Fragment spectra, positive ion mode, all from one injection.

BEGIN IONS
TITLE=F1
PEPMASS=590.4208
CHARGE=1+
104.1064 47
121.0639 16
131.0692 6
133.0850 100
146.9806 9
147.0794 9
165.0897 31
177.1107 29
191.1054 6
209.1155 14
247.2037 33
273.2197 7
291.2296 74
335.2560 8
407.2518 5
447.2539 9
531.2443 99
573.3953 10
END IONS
Ion formula C31H60NO9+; adduct and structure open. Class: Phenol ethers. tR 932 s.
Fragment ions: 121.0639 = C8H9O+; 131.0692 = C6H11O3+; 147.0794 = C10H11O+; 165.0897 = C10H13O2+; 191.1054 = C12H15O2+; 209.1155 = C12H17O3+; 247.2037 = C17H27O+; 273.2197 = C19H29O+; 291.2296 = C19H31O2+; 573.3953 = C31H57O9+

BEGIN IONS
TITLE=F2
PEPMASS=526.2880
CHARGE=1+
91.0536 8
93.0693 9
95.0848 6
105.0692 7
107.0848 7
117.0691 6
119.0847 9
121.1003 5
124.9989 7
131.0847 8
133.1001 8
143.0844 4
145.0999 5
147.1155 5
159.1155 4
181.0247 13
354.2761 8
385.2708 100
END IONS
Lipid: LPE 22:6 (C27H44NO7P, [M+H]+). Double-bond position and branching are not determined. tR 943 s.
Fragment ions: 91.0536 = C7H7+; 93.0693 = C7H9+; 95.0848 = C7H11+; 105.0692 = C8H9+; 107.0848 = C8H11+; 117.0691 = C9H9+; 119.0847 = C9H11+; 121.1003 = C9H13+; 131.0847 = C10H11+; 133.1001 = C10H13+; 145.0999 = C11H13+; 147.1155 = C11H15+; 159.1155 = C12H15+; 181.0247 = C5H10O5P+; 354.2761 = C24H36NO+; 385.2708 = C25H37O3+

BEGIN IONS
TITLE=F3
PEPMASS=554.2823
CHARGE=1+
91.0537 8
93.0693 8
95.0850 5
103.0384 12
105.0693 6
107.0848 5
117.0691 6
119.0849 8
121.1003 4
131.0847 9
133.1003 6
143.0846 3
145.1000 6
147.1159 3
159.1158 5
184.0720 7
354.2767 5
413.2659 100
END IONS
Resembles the [M+H]+ spectrum of LPE 22:6 (m/z 526.2928); the precursor differs by +CO. Formula C28H44NO8P, [M+H]+. The link is tentative. tR 952 s.
Fragment ions: 91.0537 = C7H7+; 93.0693 = C7H9+; 95.0850 = C7H11+; 105.0693 = C8H9+; 107.0848 = C8H11+; 117.0691 = C9H9+; 119.0849 = C9H11+; 121.1003 = C9H13+; 131.0847 = C10H11+; 133.1003 = C10H13+; 143.0846 = C11H11+; 145.1000 = C11H13+; 147.1159 = C11H15+; 159.1158 = C12H15+; 354.2767 = C24H36NO+; 413.2659 = C26H37O4+

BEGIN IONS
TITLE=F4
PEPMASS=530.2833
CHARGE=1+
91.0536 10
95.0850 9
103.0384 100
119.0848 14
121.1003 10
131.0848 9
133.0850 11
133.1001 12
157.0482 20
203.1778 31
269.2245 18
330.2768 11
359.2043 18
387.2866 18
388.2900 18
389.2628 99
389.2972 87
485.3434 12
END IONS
C26H45NO8P+; most likely C26H44NO8P as [M+H]+. No structure assigned. Class: Glycerophospholipids. tR 979 s.
Fragment ions: 91.0536 = C7H7+; 95.0850 = C7H11+; 103.0384 = C4H7O3+; 119.0848 = C9H11+; 121.1003 = C9H13+; 131.0848 = C10H11+; 133.0850 = C6H13O3+; 133.1001 = C10H13+; 157.0482 = C7H9O4+; 203.1778 = C15H23+; 269.2245 = C20H29+; 330.2768 = C22H36NO+; 387.2866 = C25H39O3+
Structure candidates for C26H44NO8P [M+H]+, most likely first: CCCCCC=CCC=CCC=CCC=CCCCC(=O)OCC(COP(=O)(O)OCCN)OC=O (in silico): 7%; CCCCCC=CCC=CCC=CCC=CCCCC(=O)OC(COC=O)COP(=O)(O)OCCN (in silico): 6%; none of these: 87%

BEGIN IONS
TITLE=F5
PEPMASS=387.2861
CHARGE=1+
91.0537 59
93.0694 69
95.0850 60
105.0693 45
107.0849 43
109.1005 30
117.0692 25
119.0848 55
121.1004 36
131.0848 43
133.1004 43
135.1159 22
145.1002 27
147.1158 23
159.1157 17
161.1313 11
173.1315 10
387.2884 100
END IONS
Ion formula C25H39O3+; adduct and structure open. tR 1008 s.
Fragment ions: 91.0537 = C7H7+; 93.0694 = C7H9+; 95.0850 = C7H11+; 105.0693 = C8H9+; 107.0849 = C8H11+; 109.1005 = C8H13+; 117.0692 = C9H9+; 119.0848 = C9H11+; 121.1004 = C9H13+; 131.0848 = C10H11+; 133.1004 = C10H13+; 135.1159 = C10H15+; 145.1002 = C11H13+; 147.1158 = C11H15+; 159.1157 = C12H15+; 161.1313 = C12H17+; 173.1315 = C13H17+; 387.2884 = C25H39O3+ (precursor)

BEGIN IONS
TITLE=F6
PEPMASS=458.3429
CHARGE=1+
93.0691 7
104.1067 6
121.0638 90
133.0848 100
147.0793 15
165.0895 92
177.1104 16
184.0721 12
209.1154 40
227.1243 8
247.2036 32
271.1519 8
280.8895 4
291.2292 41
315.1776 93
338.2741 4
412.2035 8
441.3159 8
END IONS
Ion formula C25H48NO6+; adduct and structure open. Class: Benzene and substituted derivatives. tR 1009 s.
Fragment ions: 93.0691 = C7H9+; 121.0638 = C8H9O+; 147.0793 = C10H11O+; 165.0895 = C10H13O2+; 184.0721 = C9H12O4+•; 209.1154 = C12H17O3+; 247.2036 = C17H27O+; 271.1519 = C14H23O5+; 315.1776 = C16H27O6+

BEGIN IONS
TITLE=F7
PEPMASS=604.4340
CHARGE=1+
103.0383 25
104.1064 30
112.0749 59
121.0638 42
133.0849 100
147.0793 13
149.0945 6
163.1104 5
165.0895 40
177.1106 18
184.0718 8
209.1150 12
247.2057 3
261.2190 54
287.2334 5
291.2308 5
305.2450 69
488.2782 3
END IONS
Ion formula C32H62NO9+; adduct and structure open. tR 1025 s.
Fragment ions: 103.0383 = C4H7O3+; 121.0638 = C8H9O+; 147.0793 = C10H11O+; 149.0945 = C10H13O+; 163.1104 = C11H15O+; 165.0895 = C10H13O2+; 209.1150 = C12H17O3+; 261.2190 = C18H29O+; 305.2450 = C20H33O2+

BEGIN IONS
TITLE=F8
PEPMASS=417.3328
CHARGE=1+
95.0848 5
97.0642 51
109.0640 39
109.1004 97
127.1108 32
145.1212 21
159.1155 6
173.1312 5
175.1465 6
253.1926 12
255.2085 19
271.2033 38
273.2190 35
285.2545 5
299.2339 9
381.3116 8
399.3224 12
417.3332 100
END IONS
Ion formula C27H45O3+; adduct and structure open. Class: Steroids and steroid derivatives. tR 1026 s.
Fragment ions: 95.0848 = C7H11+; 97.0642 = C6H9O+; 109.0640 = C7H9O+; 109.1004 = C8H13+; 127.1108 = C8H15O+; 145.1212 = C8H17O2+; 159.1155 = C12H15+; 173.1312 = C13H17+; 175.1465 = C13H19+; 255.2085 = C19H27+; 271.2033 = C19H27O+; 273.2190 = C19H29O+; 299.2339 = C21H31O+; 381.3116 = C27H41O+; 399.3224 = C27H43O2+; 417.3332 = C27H45O3+ (precursor)

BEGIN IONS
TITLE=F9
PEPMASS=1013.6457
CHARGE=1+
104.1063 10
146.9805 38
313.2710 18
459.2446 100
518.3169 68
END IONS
Ion formula C48H100N2NaO14P2+; adduct and structure open. Class: Glycerophospholipids. tR 1051 s.
Fragment ions: 104.1063 = C5H14NO+; 146.9805 = C2H5NaO4P+; 518.3169 = C24H50NNaO7P+

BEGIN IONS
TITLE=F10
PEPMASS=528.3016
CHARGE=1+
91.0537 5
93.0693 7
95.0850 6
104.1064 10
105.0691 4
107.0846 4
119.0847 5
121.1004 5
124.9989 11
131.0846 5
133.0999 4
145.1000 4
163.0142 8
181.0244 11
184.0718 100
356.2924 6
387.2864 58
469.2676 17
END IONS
Ion formula C27H47NO7P+; adduct and structure open. Class: Glycerophospholipids. tR 1052 s.
Fragment ions: 91.0537 = C7H7+; 93.0693 = C7H9+; 95.0850 = C7H11+; 104.1064 = C5H14NO+; 107.0846 = C8H11+; 119.0847 = C9H11+; 121.1004 = C9H13+; 124.9989 = C2H6O4P+; 131.0846 = C10H11+; 133.0999 = C10H13+; 163.0142 = C5H8O4P+; 181.0244 = C5H10O5P+; 184.0718 = C5H15NO4P+; 356.2924 = C24H38NO+; 387.2864 = C25H39O3+; 469.2676 = C25H42O6P+

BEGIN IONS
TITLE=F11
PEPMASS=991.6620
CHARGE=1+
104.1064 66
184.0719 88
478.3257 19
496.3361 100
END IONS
Ion formula C48H101N2O14P2+; adduct and structure open. Class: Glycerophospholipids. tR 1110 s.
Fragment ions: 104.1064 = C5H14NO+; 184.0719 = C5H15NO4P+; 478.3257 = C24H49NO6P+; 496.3361 = C24H51NO7P+

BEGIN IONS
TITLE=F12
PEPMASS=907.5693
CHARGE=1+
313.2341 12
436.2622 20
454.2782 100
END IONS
Ion formula C42H89N2O14P2+; adduct and structure open. Class: Carboxylic acids and derivatives. tR 1136 s.
Fragment ions: 313.2341 = C18H33O4+; 454.2782 = C24H40NO7+

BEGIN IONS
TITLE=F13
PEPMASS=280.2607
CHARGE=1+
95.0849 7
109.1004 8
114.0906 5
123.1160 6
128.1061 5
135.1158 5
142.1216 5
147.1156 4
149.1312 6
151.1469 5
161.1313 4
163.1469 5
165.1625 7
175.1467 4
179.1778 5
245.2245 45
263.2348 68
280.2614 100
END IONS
Ion formula C18H34NO+; adduct and structure open. Class: Fatty Acyls. tR 1173 s.
Fragment ions: 95.0849 = C7H11+; 109.1004 = C8H13+; 114.0906 = C6H12NO+; 123.1160 = C9H15+; 128.1061 = C7H14NO+; 135.1158 = C10H15+; 142.1216 = C8H16NO+; 147.1156 = C11H15+; 149.1312 = C11H17+; 151.1469 = C11H19+; 163.1469 = C12H19+; 165.1625 = C12H21+; 179.1778 = C13H23+; 245.2245 = C18H29+; 263.2348 = C18H31O+; 280.2614 = C18H34NO+ (precursor)

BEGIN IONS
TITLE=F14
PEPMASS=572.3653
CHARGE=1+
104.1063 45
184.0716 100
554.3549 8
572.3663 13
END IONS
[M+H]+ of LPC 22:4, C30H54NO7P (rule-based lipid annotation). tR 1182 s.
Fragment ions: 104.1063 = C5H14NO+; 184.0716 = C5H15NO4P+; 554.3549 = C30H53NO6P+; 572.3663 = C30H55NO7P+ (precursor)

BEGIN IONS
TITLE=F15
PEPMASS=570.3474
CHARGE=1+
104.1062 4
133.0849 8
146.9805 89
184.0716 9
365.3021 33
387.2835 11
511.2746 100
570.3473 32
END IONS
C28H54NNaO7P+; most likely C28H54NO7P as [M+Na]+. No structure assigned. Class: Glycerophospholipids. tR 1191 s.
Fragment ions: 104.1062 = C5H14NO+; 146.9805 = C2H5NaO4P+; 365.3021 = C23H41O3+; 387.2835 = C23H40NaO3+; 511.2746 = C25H45NaO7P+; 570.3473 = C28H54NNaO7P+ (precursor)

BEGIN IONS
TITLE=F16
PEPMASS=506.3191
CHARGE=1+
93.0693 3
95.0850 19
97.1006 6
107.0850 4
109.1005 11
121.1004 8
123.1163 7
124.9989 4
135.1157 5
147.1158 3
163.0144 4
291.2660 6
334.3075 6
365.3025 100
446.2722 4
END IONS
Fragments are those of a lysophosphatidylethanolamine. Mass fits LPE 20:2, C25H48NO7P, as [M+H]+. tR 1224 s.
Fragment ions: 95.0850 = C7H11+; 97.1006 = C7H13+; 109.1005 = C8H13+; 121.1004 = C9H13+; 123.1163 = C9H15+; 135.1157 = C10H15+; 291.2660 = C20H35O+; 334.3075 = C22H40NO+; 365.3025 = C23H41O3+

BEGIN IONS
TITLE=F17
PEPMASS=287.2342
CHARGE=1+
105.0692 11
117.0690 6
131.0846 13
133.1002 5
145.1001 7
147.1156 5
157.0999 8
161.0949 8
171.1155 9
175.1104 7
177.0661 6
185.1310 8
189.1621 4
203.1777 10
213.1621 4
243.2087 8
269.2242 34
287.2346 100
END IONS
Ion formula C20H31O+; adduct and structure open. tR 1248 s.
Fragment ions: 105.0692 = C8H9+; 117.0690 = C9H9+; 131.0846 = C10H11+; 133.1002 = C10H13+; 145.1001 = C11H13+; 147.1156 = C11H15+; 157.0999 = C12H13+; 161.0949 = C11H13O+; 171.1155 = C13H15+; 175.1104 = C12H15O+; 185.1310 = C14H17+; 189.1621 = C14H21+; 203.1777 = C15H23+; 213.1621 = C16H21+; 243.2087 = C18H27+; 269.2242 = C20H29+; 287.2346 = C20H31O+ (precursor)

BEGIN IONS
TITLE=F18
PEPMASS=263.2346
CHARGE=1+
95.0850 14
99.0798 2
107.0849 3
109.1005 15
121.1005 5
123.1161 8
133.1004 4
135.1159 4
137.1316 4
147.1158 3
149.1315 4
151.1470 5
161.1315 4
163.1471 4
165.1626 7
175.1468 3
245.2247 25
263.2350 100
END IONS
Ion formula C18H31O+; adduct and structure open. Class: Fatty Acyls. tR 1272 s.
Fragment ions: 95.0850 = C7H11+; 99.0798 = C6H11O+; 107.0849 = C8H11+; 109.1005 = C8H13+; 121.1005 = C9H13+; 123.1161 = C9H15+; 133.1004 = C10H13+; 135.1159 = C10H15+; 137.1316 = C10H17+; 147.1158 = C11H15+; 149.1315 = C11H17+; 151.1470 = C11H19+; 161.1315 = C12H17+; 163.1471 = C12H19+; 165.1626 = C12H21+; 175.1468 = C13H19+; 245.2247 = C18H29+; 263.2350 = C18H31O+ (precursor)

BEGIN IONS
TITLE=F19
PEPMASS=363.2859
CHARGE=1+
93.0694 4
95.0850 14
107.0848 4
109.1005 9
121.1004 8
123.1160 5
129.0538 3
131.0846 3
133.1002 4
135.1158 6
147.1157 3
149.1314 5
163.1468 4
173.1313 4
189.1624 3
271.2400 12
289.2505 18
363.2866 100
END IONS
Ion formula C23H39O3+; adduct and structure open. Class: Glycerolipids. tR 1367 s.
Fragment ions: 93.0694 = C7H9+; 95.0850 = C7H11+; 107.0848 = C8H11+; 109.1005 = C8H13+; 121.1004 = C9H13+; 123.1160 = C9H15+; 129.0538 = C6H9O3+; 131.0846 = C10H11+; 133.1002 = C10H13+; 135.1158 = C10H15+; 147.1157 = C11H15+; 149.1314 = C11H17+; 163.1468 = C12H19+; 173.1313 = C13H17+; 189.1624 = C14H21+; 271.2400 = C20H31+; 289.2505 = C20H33O+; 363.2866 = C23H39O3+ (precursor)

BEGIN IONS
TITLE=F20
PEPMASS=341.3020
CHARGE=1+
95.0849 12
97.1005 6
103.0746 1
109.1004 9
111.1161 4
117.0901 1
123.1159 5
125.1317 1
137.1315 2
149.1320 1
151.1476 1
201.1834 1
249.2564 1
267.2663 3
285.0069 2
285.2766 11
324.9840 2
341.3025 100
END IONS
Ion formula C21H41O3+; adduct and structure open. Class: Glycerolipids. tR 1383 s.
Fragment ions: 95.0849 = C7H11+; 97.1005 = C7H13+; 103.0746 = C5H11O2+; 109.1004 = C8H13+; 111.1161 = C8H15+; 117.0901 = C6H13O2+; 123.1159 = C9H15+; 125.1317 = C9H17+; 137.1315 = C10H17+; 149.1320 = C11H17+; 151.1476 = C11H19+; 201.1834 = C12H25O2+; 249.2564 = C18H33+; 267.2663 = C18H35O+; 285.2766 = C18H37O2+; 341.3025 = C21H41O3+ (precursor)

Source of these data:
Organism: Mus musculus
Preparation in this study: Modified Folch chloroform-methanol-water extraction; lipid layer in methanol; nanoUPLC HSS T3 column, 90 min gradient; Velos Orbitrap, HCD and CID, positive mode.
Material: lung
Strain: C57BL/6J
Method: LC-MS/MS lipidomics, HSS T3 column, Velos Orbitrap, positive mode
Data set: Lipidomics reveals dramatic lipid compositional changes in the maturing postnatal lung
